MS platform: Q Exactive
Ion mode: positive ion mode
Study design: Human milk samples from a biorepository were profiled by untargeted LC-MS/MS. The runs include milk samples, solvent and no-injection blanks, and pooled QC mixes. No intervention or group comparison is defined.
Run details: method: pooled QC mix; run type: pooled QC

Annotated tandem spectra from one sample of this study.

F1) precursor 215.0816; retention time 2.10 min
81.0337;999 C5H5O+
215.0815;755 C12H11N2O2+ (precursor)
80.0497;560 C5H6N+
175.0867;168
80.9481;158
155.0706;157
188.0705;131 C11H10NO2+
111.0441;113 C6H7O2+
160.0757;100 C10H10NO+
90.9769;91
187.0868;84 C11H11N2O+
173.0813;82
199.0864;76
71.0496;65 C4H7O+
137.0706;64
169.1703;56
67.0547;53 C5H7+
155.8725;53
54.9291;51
138.1408;51
Result: Ion formula C12H11N2O2+; adduct and structure open.

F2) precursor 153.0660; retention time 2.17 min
108.0445;999 C6H6NO+
126.0551;646 C6H8NO2+
125.0711;389 C6H9N2O+
107.0604;146 C6H7N2+
80.0497;143 C5H6N+
59.0735;129
136.0758;115
153.0661;99 C7H9N2O2+ (precursor)
58.0657;83
130.0170;73
81.0338;67 C5H5O+
108.0809;65
135.0919;60
109.0285;55 C6H5O2+
68.0499;44 C4H6N+
102.0220;42
110.0601;42 C6H8NO+
135.0554;40 C7H7N2O+
96.0809;31
98.0602;31
109.0479;29
83.0493;28
Result: Likely formula C7H8N2O2 ([M+H]+, ion C7H9N2O2+).

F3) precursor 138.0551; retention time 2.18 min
138.0551;999 C7H8NO2+ (precursor)
82.0654;653 C5H8N+
110.0601;644 C6H8NO+
83.0494;505 C5H7O+
111.9685;460
121.0762;458
95.0493;426 C6H7O+
67.0546;411 C5H7+
109.0762;331
122.0603;267
74.0967;204
94.0652;199 C6H8N+
70.9422;164
81.0337;158 C5H5O+
96.0445;151 C5H6NO+
97.0649;128
108.0444;127 C6H6NO+
81.0702;126
65.0390;122 C5H5+
120.0445;117 C7H6NO+
111.0554;111
113.0346;111
Result: Ion formula C7H8NO2+; adduct and structure open.

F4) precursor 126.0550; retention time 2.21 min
126.0551;999 C6H8NO2+ (precursor)
108.0445;629 C6H6NO+
84.9599;262
109.0285;79 C6H5O2+
80.0497;78 C5H6N+
81.0337;61 C5H5O+
109.0479;41
102.9704;36
107.0604;28
56.9653;17
Result: Likely formula C6H7NO2 ([M+H]+, ion C6H8NO2+).
Chance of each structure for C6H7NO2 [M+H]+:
  0.06 4-aminobenzene-1,3-diol, Nc1ccc(O)cc1O
  0.06 4-Aminocatechol, Nc1ccc(O)c(O)c1
  0.06 3-aminobenzene-1,2-diol, Nc1cccc(O)c1O
  0.05 2-aminobenzene-1,3-diol, Nc1c(O)cccc1O
  0.04 aminohydroquinone, Nc1cc(O)ccc1O
  0.73 none of these

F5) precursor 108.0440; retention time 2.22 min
108.0445;999 C6H6NO+ (precursor)
80.0497;750 C5H6N+
81.0337;280 C5H5O+
53.0392;230 C4H5+
82.0654;95
68.0135;80 C3H2NO+
96.0445;72
55.0184;66 C3H3O+
81.0531;50
87.0042;40
86.9928;37
81.0701;35
68.0499;35
105.0035;32
100.0245;24
67.0547;22
86.0066;20
Result: Ion formula C6H6NO+; adduct and structure open.
Chance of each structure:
  0.18 3-amino-4-hydroxycyclohexa-2,5-dien-1-one, NC1=CC(=O)C=CC1O as [M+H-H2O]+
  0.05 Pyridine-3-carbaldehyde, O=Cc1cccnc1 as [M+H]+
  0.77 none of these

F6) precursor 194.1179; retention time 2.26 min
194.1176;999 C11H16NO2+ (precursor)
135.0441;454 C8H7O2+
89.0598;140
58.0656;128 C3H8N+
98.0602;104 C5H8NO+
108.0444;78 C6H6NO+
121.0649;77 C8H9O+
138.0663;69
172.9775;68
59.0496;68 C3H7O+
149.0710;64
176.0709;63
81.0337;55 C5H5O+
178.0866;52 C10H12NO2+
152.0710;48 C8H10NO2+
122.0601;45 C7H8NO+
134.0602;44 C8H8NO+
136.0758;43 C8H10NO+
126.0548;43 C6H8NO2+
95.0492;39 C6H7O+
149.0602;35 C9H9O2+
126.9721;33
Result: Ion formula C11H16NO2+; adduct and structure open.
Chance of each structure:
  0.21 (3-carboxyphenyl)methyl-trimethylazanium, C[N+](C)(C)Cc1cccc(C(=O)O)c1 as [M]+
  0.15 (4-carboxyphenyl)methyl-trimethylazanium, C[N+](C)(C)Cc1ccc(C(=O)O)cc1 as [M]+
  0.08 1,3-Benzodioxolylbutanamine, CCC(N)Cc1ccc2c(c1)OCO2 as [M+H]+
  0.03 C[N+](C)(C)Cc1ccc2c(c1)OCO2 as [M]+ (in silico)
  0.53 none of these

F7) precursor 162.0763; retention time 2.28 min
116.0708;999 C5H10NO2+
134.0813;958 C5H12NO3+
74.0604;441 C3H8NO+
144.0656;421 C6H10NO3+
162.0762;410 C6H12NO4+ (precursor)
85.0286;285 C4H5O2+
73.0287;231 C3H5O2+
98.0601;188 C5H8NO+
117.0547;187 C5H9O3+
84.9599;186
60.0449;159 C2H6NO+
61.0289;154 C2H5O2+
69.0339;154 C4H5O+
72.0448;151 C3H6NO+
99.0442;127 C5H7O2+
70.0655;123 C4H8N+
126.0550;114 C6H8NO2+
96.0445;110 C5H6NO+
91.0392;97 C3H7O3+
145.0760;92
135.0554;81
97.0285;81 C5H5O2+
Result: Ion formula C6H12NO4+; adduct and structure open.

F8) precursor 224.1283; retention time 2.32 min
224.1283;999 C12H18NO3+ (precursor)
165.0548;428 C9H9O3+
93.0700;376 C7H9+
121.0649;220 C8H9O+
58.0657;146 C3H8N+
79.0545;113 C6H7+
155.9748;97
206.0815;82
149.0236;76
137.9642;75
81.0337;65 C5H5O+
119.0493;56 C8H7O+
60.0814;55 C3H10N+
208.0972;51 C11H14NO3+
200.9723;51
162.0548;50 C9H8NO2+
178.0869;48 C10H12NO2+
90.9767;47
111.0444;47 C6H7O2+
108.0442;43 C6H6NO+
121.1012;42 C9H13+
159.9690;40
Result: Ion formula C12H18NO3+; adduct and structure open.

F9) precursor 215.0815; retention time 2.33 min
215.0816;999 C12H11N2O2+ (precursor)
81.0337;978 C5H5O+
80.0497;778 C5H6N+
188.0706;224 C11H10NO2+
173.0808;212
155.0702;185
175.0867;118
111.0441;116 C6H7O2+
199.0869;116
187.0867;115 C11H11N2O+
189.1025;115
95.0857;111
94.0652;99 C6H8N+
93.0700;92
160.0760;88 C10H10NO+
82.0652;83
123.0805;80
135.0805;72
108.0445;65 C6H6NO+
107.0855;59
137.0710;59
81.0702;59
Result: Ion formula C12H11N2O2+; adduct and structure open.

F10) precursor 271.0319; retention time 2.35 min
156.0115;999 C6H6NO2S+
108.0445;331 C6H6NO+
92.0495;225 C6H6N+
271.0320;130 C9H11N4O2S2+ (precursor)
157.0151;62
116.0278;41 C3H6N3S+
158.0074;21
Result: Putatively sulfamethizole (C9H10N4O2S2, [M+H]+): c1(S(=O)(=O)Nc2nnc(C)s2)ccc(N)cc1. Class: Benzene and substituted derivatives.

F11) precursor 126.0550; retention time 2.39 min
126.0550;999 C6H8NO2+ (precursor)
108.0444;598 C6H6NO+
84.9598;242
80.0497;75 C5H6N+
109.0285;62 C6H5O2+
81.0337;55 C5H5O+
109.0478;42
107.0605;35
102.9703;31
56.9653;14
98.0601;12
Result: Likely formula C6H7NO2 ([M+H]+, ion C6H8NO2+). Likely class: Phenols.
Chance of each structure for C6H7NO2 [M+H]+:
  0.06 4-aminobenzene-1,3-diol, Nc1ccc(O)cc1O
  0.06 4-Aminocatechol, Nc1ccc(O)c(O)c1
  0.06 3-aminobenzene-1,2-diol, Nc1cccc(O)c1O
  0.05 2-aminobenzene-1,3-diol, Nc1c(O)cccc1O
  0.04 aminohydroquinone, Nc1cc(O)ccc1O
  0.73 none of these

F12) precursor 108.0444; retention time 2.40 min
108.0445;999 C6H6NO+ (precursor)
80.0497;630 C5H6N+
81.0337;204 C5H5O+
53.0392;192 C4H5+
82.0653;77
68.0135;63 C3H2NO+
96.0443;44
55.0184;42 C3H3O+
81.0532;38
68.0499;35
67.0546;21
100.0245;17
86.9928;16
105.0034;16
79.0545;16
65.0391;15
81.0701;14
Result: Ion formula C6H6NO+; adduct and structure open.
Chance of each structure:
  0.09 3-amino-4-hydroxycyclohexa-2,5-dien-1-one, NC1=CC(=O)C=CC1O as [M+H-H2O]+
  0.05 Pyridine-3-carbaldehyde, O=Cc1cccnc1 as [M+H]+
  0.86 none of these

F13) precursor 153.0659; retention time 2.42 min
108.0445;999 C6H6NO+
126.0550;619 C6H8NO2+
125.0710;449 C6H9N2O+
59.0734;135
80.0497;130 C5H6N+
58.0656;122
136.0757;114
107.0605;112 C6H7N2+
153.0660;96 C7H9N2O2+ (precursor)
130.0169;92
108.0807;76
81.0337;75 C5H5O+
135.0553;60 C7H7N2O+
68.0499;53 C4H6N+
135.0918;44
109.0479;43
102.0219;38
109.0285;37
110.0601;36
98.0601;30
93.0700;28
83.0493;24
Result: Likely formula C7H8N2O2 ([M+H]+, ion C7H9N2O2+).

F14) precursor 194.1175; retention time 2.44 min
194.1176;999 C11H16NO2+ (precursor)
135.0441;409 C8H7O2+
58.0656;138 C3H8N+
98.0601;115 C5H8NO+
89.0598;98
176.0708;75
148.0756;73 C9H10NO+
149.0713;57
59.0497;55 C3H7O+
95.0493;53 C6H7O+
177.0659;50
150.0552;49 C8H8NO2+
149.1076;48
122.0603;45 C7H8NO+
135.1168;44 C10H15+
120.0810;43 C8H10N+
150.0917;41 C9H12NO+
125.9640;40
176.0919;39
136.0477;38
121.1242;37
161.1288;36
Result: Ion formula C11H16NO2+; adduct and structure open.
Chance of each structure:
  0.21 (3-carboxyphenyl)methyl-trimethylazanium, C[N+](C)(C)Cc1cccc(C(=O)O)c1 as [M]+
  0.15 (4-carboxyphenyl)methyl-trimethylazanium, C[N+](C)(C)Cc1ccc(C(=O)O)cc1 as [M]+
  0.08 1,3-Benzodioxolylbutanamine, CCC(N)Cc1ccc2c(c1)OCO2 as [M+H]+
  0.03 C[N+](C)(C)Cc1ccc2c(c1)OCO2 as [M]+ (in silico)
  0.53 none of these

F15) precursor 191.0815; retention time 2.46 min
191.0816;999 C10H11N2O2+ (precursor)
96.0445;331 C5H6NO+
108.0445;268 C6H6NO+
128.0194;207
133.0649;169 C9H9O+
122.0600;164 C7H8NO+
137.1326;131
174.0549;110 C10H8NO2+
162.0759;110
84.0446;105 C4H6NO+
94.0654;100 C6H8N+
73.0652;99
81.0338;97 C5H5O+
164.0706;94 C9H10NO2+
81.0700;89 C6H9+
155.0703;87
111.0442;86 C6H7O2+
146.0606;84 C9H8NO+
148.0759;84 C9H10NO+
73.0288;81 C3H5O2+
59.0497;80 C3H7O+
126.0552;79 C6H8NO2+
Result: Ion formula C10H11N2O2+; adduct and structure open.

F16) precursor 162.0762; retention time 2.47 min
116.0707;999 C5H10NO2+
134.0813;568 C5H12NO3+
73.0288;370 C3H5O2+
144.0656;351 C6H10NO3+
162.0763;312 C6H12NO4+ (precursor)
85.0286;295 C4H5O2+
74.0604;283 C3H8NO+
89.0598;191 C4H9O2+
60.0449;171 C2H6NO+
72.0448;169 C3H6NO+
117.0546;154 C5H9O3+
84.9599;153
145.0760;137
96.0444;136 C5H6NO+
69.0339;124 C4H5O+
70.0655;116 C4H8N+
57.0704;114 C4H9+
61.0289;107 C2H5O2+
55.0548;107 C4H7+
97.0285;88 C5H5O2+
98.0602;88 C5H8NO+
99.0441;85 C5H7O2+
Result: Ion formula C6H12NO4+; adduct and structure open.

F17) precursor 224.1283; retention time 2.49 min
224.1283;999 C12H18NO3+ (precursor)
165.0547;495 C9H9O3+
59.0497;428 C3H7O+
93.0700;276 C7H9+
121.0649;154 C8H9O+
81.0337;132 C5H5O+
79.0545;130 C6H7+
155.9747;129
206.0810;114
58.0657;108 C3H8N+
141.9586;91
111.0443;85 C6H7O2+
177.9563;84
200.9724;84
117.0910;80 C6H13O2+
152.0475;77 C8H8O3+•
60.0813;76 C3H10N+
137.9643;71
73.0651;70 C4H9O+
178.0866;70 C10H12NO2+
164.0708;69 C9H10NO2+
166.0582;67
Result: Ion formula C12H18NO3+; adduct and structure open.

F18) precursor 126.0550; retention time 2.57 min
126.0550;999 C6H8NO2+ (precursor)
108.0444;553 C6H6NO+
84.9598;247
80.0497;74 C5H6N+
81.0337;50 C5H5O+
109.0285;45 C6H5O2+
102.9703;38
109.0478;37
107.0604;31
56.9653;15
Result: Likely formula C6H7NO2 ([M+H]+, ion C6H8NO2+). Likely class: Phenols.
Chance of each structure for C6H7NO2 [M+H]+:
  0.11 4-aminobenzene-1,3-diol, Nc1ccc(O)cc1O
  0.11 4-Aminocatechol, Nc1ccc(O)c(O)c1
  0.07 3-aminobenzene-1,2-diol, Nc1cccc(O)c1O
  0.05 2-aminobenzene-1,3-diol, Nc1c(O)cccc1O
  0.04 aminohydroquinone, Nc1cc(O)ccc1O
  0.62 none of these

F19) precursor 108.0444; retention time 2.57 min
108.0445;999 C6H6NO+ (precursor)
80.0498;640 C5H6N+
81.0338;262 C5H5O+
53.0392;222 C4H5+
82.0654;94
55.0184;61 C3H3O+
68.0135;57 C3H2NO+
81.0531;47
96.0444;34
67.0546;31
100.0245;26
105.0034;25
68.0499;25
86.9929;22
81.0702;17
79.0545;16
68.9825;13
Result: Ion formula C6H6NO+; adduct and structure open.
Chance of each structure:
  0.18 3-amino-4-hydroxycyclohexa-2,5-dien-1-one, NC1=CC(=O)C=CC1O as [M+H-H2O]+
  0.05 Pyridine-3-carbaldehyde, O=Cc1cccnc1 as [M+H]+
  0.77 none of these

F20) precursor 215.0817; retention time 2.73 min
81.0338;999 C5H5O+
215.0817;880 C12H11N2O2+ (precursor)
80.0497;754 C5H6N+
80.9481;359
173.0811;176
111.0441;168 C6H7O2+
95.0856;166
155.0703;161
175.0865;161
188.0706;156 C11H10NO2+
189.1022;147
186.0787;115 C11H10N2O+•
97.0649;109
199.0868;98
71.0495;93 C4H7O+
109.1014;80
137.0712;80
187.0869;79 C11H11N2O+
100.1122;78
152.0704;72
199.0961;69
93.0701;63
Result: Ion formula C12H11N2O2+; adduct and structure open.
